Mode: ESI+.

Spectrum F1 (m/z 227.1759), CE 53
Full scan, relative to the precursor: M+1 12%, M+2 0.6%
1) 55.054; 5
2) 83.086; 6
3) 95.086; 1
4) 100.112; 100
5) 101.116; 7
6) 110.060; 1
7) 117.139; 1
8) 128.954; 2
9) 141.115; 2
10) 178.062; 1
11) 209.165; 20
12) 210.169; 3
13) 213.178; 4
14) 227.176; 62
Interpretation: The ion is C12H23N2O2+. Confidence 1.00. Eluted at 30.7 min.
Annotated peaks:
227.176 C12H23N2O2+ precursor
209.165 C12H21N2O+ (loss of H2O)
100.112 C6H14N+
83.086 C6H11+
55.054 C4H7+

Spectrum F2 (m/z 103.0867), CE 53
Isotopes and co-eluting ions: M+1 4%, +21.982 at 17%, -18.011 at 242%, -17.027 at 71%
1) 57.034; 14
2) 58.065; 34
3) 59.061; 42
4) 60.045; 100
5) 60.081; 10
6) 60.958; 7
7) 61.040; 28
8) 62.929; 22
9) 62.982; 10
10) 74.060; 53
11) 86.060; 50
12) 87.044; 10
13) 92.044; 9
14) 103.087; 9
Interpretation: Likely formula C4H10N2O ([M+H]+, ion C4H11N2O+). Confidence 0.83. Eluted at 30.8 min.
Annotated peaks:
103.087 C4H11N2O+ precursor
86.060 C4H8NO+ (loss of NH3)
74.060 C3H8NO+ (loss of CH3N)
60.081 C3H10N+ (loss of HNCO)
60.045 C2H6NO+ (loss of C2H5N)
59.061 C2H7N2+ (loss of C2H4O)
58.065 C3H8N+ (loss of CH3NO)
57.034 C3H5O+ (loss of CH6N2)

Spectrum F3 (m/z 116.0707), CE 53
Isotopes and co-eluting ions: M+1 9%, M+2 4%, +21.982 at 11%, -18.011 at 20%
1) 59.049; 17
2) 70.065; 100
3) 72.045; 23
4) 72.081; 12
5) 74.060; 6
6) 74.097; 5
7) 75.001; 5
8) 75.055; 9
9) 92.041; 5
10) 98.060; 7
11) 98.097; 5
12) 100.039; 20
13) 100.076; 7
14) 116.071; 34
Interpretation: Likely formula C5H9NO2 ([M+H]+, ion C5H10NO2+). Likely class: Carboxylic acids and derivatives. Confidence 0.83. Eluted at 30.8 min.
Annotated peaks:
116.071 C5H10NO2+ precursor
100.039 C4H6NO2+ (loss of CH4)
98.060 C5H8NO+ (loss of H2O)
74.060 C3H8NO+ (loss of C2H2O)
72.081 C4H10N+ (loss of CO2)
72.045 C3H6NO+ (loss of C2H4O)
70.065 C4H8N+ (loss of CH2O2)
59.049 C3H7O+ (loss of C2H3NO)
Possible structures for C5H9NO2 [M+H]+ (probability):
Proline, O=C(O)C1CCCN1 (0.19)
not listed (0.81)

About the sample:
Study organism: Mus musculus
Acquired on: Thermo Q Exactive Orbitrap
Study design: Germ-free NOD mice were colonized with stool microbiota from human trial participants who did or did not respond to short-chain fatty acid biotherapy. Stool metabolomes of the pups were compared between mice receiving responder and non-responder microbiota.
Sample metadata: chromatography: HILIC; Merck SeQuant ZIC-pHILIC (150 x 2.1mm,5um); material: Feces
Dataset: Human to mouse microbiota transfer model demonstrates disease-modifying effects of the short-chain fatty acid biotherapy modified microbiota
